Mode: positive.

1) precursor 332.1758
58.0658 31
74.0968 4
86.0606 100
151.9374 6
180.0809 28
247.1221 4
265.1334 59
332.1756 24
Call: Not annotated. tR 9.0 min.

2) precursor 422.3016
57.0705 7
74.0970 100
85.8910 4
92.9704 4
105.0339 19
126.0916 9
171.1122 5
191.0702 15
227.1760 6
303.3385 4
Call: Ion C23H40N3O4+; neutral C23H39N3O4, RDBE 6; structure open. tR 8.9 min.
Peaks: 227.1760 C12H23N2O2+; 191.0702 C11H11O3+; 126.0916 C7H12NO+; 105.0339 C7H5O+; 74.0970 C4H12N+; 57.0705 C4H9+

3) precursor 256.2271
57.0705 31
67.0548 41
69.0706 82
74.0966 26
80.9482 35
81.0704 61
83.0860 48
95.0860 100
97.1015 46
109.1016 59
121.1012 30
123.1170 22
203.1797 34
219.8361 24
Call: Ion formula C15H30NO2+; adduct and structure open. (p = 1.00). tR 9.8 min.
Peaks: 203.1797 C15H23+ loss of 2 H2O + NH3; 123.1170 C9H15+; 121.1012 C9H13+; 109.1016 C8H13+; 97.1015 C7H13+; 95.0860 C7H11+; 83.0860 C6H11+; 81.0704 C6H9+; 69.0706 C5H9+; 67.0548 C5H7+; 57.0705 C4H9+

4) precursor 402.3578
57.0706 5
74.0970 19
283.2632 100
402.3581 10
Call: Ion formula C23H48NO4+; adduct and structure open. (p = 0.99). tR 9.4 min.
Peaks: 402.3581 precursor; 283.2632 C18H35O2+; 74.0970 C4H12N+; 57.0706 C4H9+

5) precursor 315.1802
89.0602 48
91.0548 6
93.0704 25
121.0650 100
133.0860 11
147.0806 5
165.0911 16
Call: Ion formula C16H27O6+; adduct and structure open. Possibly formed in the source. (p = 1.00). tR 10.1 min.
Peaks: 165.0911 C10H13O2+; 147.0806 C10H11O+; 133.0860 C6H13O3+; 121.0650 C8H9O+; 93.0704 C7H9+; 91.0548 C7H7+; 89.0602 C4H9O2+

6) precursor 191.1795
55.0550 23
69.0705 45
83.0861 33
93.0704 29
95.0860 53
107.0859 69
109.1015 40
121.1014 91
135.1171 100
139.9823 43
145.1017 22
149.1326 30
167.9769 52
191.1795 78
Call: Ion formula C14H23+; adduct and structure open. (p = 1.00). tR 9.2 min.
Peaks: 191.1795 precursor; 149.1326 C11H17+ loss of C3H6; 135.1171 C10H15+ loss of C4H8; 121.1014 C9H13+ loss of C5H10; 109.1015 C8H13+ loss of C6H10; 107.0859 C8H11+ loss of C6H12; 95.0860 C7H11+ loss of C7H12; 93.0704 C7H9+ loss of C7H14; 83.0861 C6H11+; 69.0705 C5H9+; 55.0550 C4H7+

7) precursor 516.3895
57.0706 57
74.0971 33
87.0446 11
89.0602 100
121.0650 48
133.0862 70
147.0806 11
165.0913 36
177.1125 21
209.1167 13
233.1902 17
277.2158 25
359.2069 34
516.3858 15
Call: Ion formula C28H54NO7+; adduct and structure open. Likely class: Benzene and substituted derivatives. (p = 0.99). tR 10.0 min.
Peaks: 516.3858 precursor; 359.2069 C18H31O7+; 233.1902 C16H25O+; 165.0913 C10H13O2+; 147.0806 C10H11O+; 121.0650 C8H9O+; 87.0446 C4H7O2+; 57.0706 C4H9+

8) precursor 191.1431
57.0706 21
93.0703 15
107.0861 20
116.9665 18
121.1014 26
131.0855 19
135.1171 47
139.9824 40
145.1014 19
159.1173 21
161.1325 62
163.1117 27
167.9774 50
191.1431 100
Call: Ion formula C13H19O+; adduct and structure open. Possibly formed in the source. (p = 1.00). tR 9.0 min.
Peaks: 191.1431 precursor; 163.1117 C11H15O+ loss of C2H4; 161.1325 C12H17+ loss of CH2O; 159.1173 C12H15+ loss of CH4O; 145.1014 C11H13+ loss of C2H6O; 135.1171 C10H15+ loss of C3H4O; 131.0855 C10H11+ loss of C3H8O; 121.1014 C9H13+ loss of C4H6O; 107.0861 C8H11+ loss of C5H8O; 93.0703 C7H9+ loss of C6H10O; 57.0706 C4H9+

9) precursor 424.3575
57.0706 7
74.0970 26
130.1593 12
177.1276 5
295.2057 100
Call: Likely formula C29H45NO ([M+H]+, ion C29H46NO+). (p = 0.70). tR 9.1 min.
Ranked candidates for C29H45NO [M+H]+: CC(C)(C)c1cc(C(c2ccccc2)N(C(C)(C)C)C(C)(C)C)c(O)c(C(C)(C)C)c1 (in silico) (0.08); 2,6-ditert-butyl-4-[(dibutylamino)-phenylmethyl]phenol, CCCCN(CCCC)C(c1ccccc1)c1cc(C(C)(C)C)c(O)c(C(C)(C)C)c1 (0.06); none of these (0.86)
Peaks: 295.2057 C21H27O+; 177.1276 C12H17O+; 130.1593 C8H20N+; 74.0970 C4H12N+; 57.0706 C4H9+

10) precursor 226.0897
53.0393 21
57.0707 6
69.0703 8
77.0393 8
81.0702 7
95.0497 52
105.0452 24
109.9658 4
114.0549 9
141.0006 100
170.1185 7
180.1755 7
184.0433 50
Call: Likely formula C11H15NO2S ([M+H]+, ion C11H16NO2S+). Likely class: Benzene and substituted derivatives. (p = 0.89). tR 9.3 min.
Ranked candidates for C11H15NO2S [M+H]+: N-pent-4-en-2-ylbenzenesulfonamide, C=CCC(C)NS(=O)(=O)c1ccccc1 (0.19); none of these (0.81)
Peaks: 184.0433 C8H10NO2S+ loss of C3H6; 141.0006 C6H5O2S+ loss of C5H11N; 114.0549 C5H8NO2+; 95.0497 C6H7O+; 81.0702 C6H9+; 77.0393 C6H5+; 69.0703 C5H9+; 57.0707 C4H9+; 53.0393 C4H5+

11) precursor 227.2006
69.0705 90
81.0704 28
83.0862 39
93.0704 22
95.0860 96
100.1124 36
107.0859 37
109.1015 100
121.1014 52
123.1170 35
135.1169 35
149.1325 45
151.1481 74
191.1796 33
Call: Likely formula C14H26O2 ([M+H]+, ion C14H27O2+). (p = 0.95). tR 9.2 min.
Peaks: 191.1796 C14H23+ loss of 2 H2O; 151.1481 C11H19+ loss of C3H8O2; 149.1325 C11H17+ loss of C3H10O2; 123.1170 C9H15+; 121.1014 C9H13+; 109.1015 C8H13+; 107.0859 C8H11+; 95.0860 C7H11+; 93.0704 C7H9+; 83.0862 C6H11+; 81.0704 C6H9+; 69.0705 C5H9+

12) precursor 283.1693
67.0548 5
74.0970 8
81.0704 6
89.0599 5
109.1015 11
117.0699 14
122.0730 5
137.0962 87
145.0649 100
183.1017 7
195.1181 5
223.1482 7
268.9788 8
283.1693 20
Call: Ion formula C19H23O2+; adduct and structure open. (p = 1.00). tR 9.2 min.
Peaks: 283.1693 precursor; 223.1482 C17H19+ loss of C2H4O2; 195.1181 C15H15+ loss of C4H8O2; 145.0649 C10H9O+; 137.0962 C9H13O+; 117.0699 C9H9+; 109.1015 C8H13+; 81.0704 C6H9+; 67.0548 C5H7+

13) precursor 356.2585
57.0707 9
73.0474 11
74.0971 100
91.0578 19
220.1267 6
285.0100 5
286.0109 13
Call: Ion formula C23H34NO2+; adduct and structure open. This ion alone may not settle the call. (p = 0.97). tR 9.2 min.
Peaks: 74.0971 C4H12N+; 57.0707 C4H9+

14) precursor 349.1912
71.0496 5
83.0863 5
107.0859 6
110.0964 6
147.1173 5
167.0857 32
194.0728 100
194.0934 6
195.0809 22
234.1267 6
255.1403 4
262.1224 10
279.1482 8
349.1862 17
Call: Ion formula C22H25N2O2+; adduct and structure open. (p = 0.98). tR 9.1 min.
Peaks: 262.1224 C18H16NO+ loss of C4H9NO; 195.0809 C14H11O+; 194.0728 C14H10O+•; 167.0857 C13H11+; 147.1173 C11H15+; 110.0964 C7H12N+; 107.0859 C8H11+; 83.0863 C6H11+; 71.0496 C4H7O+

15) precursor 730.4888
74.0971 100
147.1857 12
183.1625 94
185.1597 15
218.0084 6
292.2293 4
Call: Unassigned. tR 9.6 min.

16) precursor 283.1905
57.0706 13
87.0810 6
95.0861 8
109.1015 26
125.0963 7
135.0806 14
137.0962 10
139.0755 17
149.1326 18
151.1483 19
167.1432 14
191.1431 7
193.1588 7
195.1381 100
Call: Likely formula C16H26O4 ([M+H]+, ion C16H27O4+). (p = 0.95). tR 9.7 min.
Peaks: 195.1381 C12H19O2+ loss of C4H8O2; 193.1588 C13H21O+ loss of C3H6O3; 191.1431 C13H19O+ loss of C3H8O3; 167.1432 C11H19O+; 151.1483 C11H19+; 149.1326 C11H17+; 139.0755 C8H11O2+; 137.0962 C9H13O+; 135.0806 C9H11O+; 125.0963 C8H13O+; 109.1015 C8H13+; 95.0861 C7H11+; 87.0810 C5H11O+; 57.0706 C4H9+

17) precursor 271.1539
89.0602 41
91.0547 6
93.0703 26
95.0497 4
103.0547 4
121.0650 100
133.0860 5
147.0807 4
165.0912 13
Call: Ion formula C14H23O5+; adduct and structure open. Possibly formed in the source. (p = 1.00). tR 10.1 min.
Peaks: 165.0912 C10H13O2+; 147.0807 C10H11O+; 133.0860 C6H13O3+; 121.0650 C8H9O+; 103.0547 C8H7+; 95.0497 C6H7O+; 93.0703 C7H9+; 91.0547 C7H7+; 89.0602 C4H9O2+

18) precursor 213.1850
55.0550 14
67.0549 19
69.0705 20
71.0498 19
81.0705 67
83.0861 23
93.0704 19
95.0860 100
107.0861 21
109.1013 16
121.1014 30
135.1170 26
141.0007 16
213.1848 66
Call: Likely formula C13H24O2 ([M+H]+, ion C13H25O2+). (p = 0.90). tR 9.0 min.
Peaks: 213.1848 precursor; 135.1170 C10H15+ loss of C3H10O2; 109.1013 C8H13+; 107.0861 C8H11+; 95.0860 C7H11+; 93.0704 C7H9+; 83.0861 C6H11+; 81.0705 C6H9+; 71.0498 C4H7O+; 69.0705 C5H9+; 67.0549 C5H7+; 55.0550 C4H7+

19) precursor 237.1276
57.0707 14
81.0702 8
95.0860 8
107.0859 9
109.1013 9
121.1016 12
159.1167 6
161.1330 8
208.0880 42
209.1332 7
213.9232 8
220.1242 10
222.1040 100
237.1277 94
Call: Ion formula C17H17O+; adduct and structure open. (p = 0.97). tR 9.3 min.
Peaks: 237.1277 precursor; 222.1040 C16H14O+•; 209.1332 C16H17+ loss of CO; 208.0880 C15H12O+•; 121.1016 C9H13+; 107.0859 C8H11+; 95.0860 C7H11+; 81.0702 C6H9+; 57.0707 C4H9+

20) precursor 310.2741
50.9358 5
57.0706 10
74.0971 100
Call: Ion formula C19H36NO2+; adduct and structure open. (p = 0.99). tR 9.1 min.
Peaks: 74.0971 C4H12N+; 57.0706 C4H9+

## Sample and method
Source given for the study: environmental samples
Acquired on: Q Exactive HF
Preparation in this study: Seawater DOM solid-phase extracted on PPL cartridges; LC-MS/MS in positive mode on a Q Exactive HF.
Sample: method: LC-MS/MS positive mode, Q Exactive HF; material: seawater dissolved organic matter; setting: incubation experiment E1; extract: PPL solid-phase extraction
Title: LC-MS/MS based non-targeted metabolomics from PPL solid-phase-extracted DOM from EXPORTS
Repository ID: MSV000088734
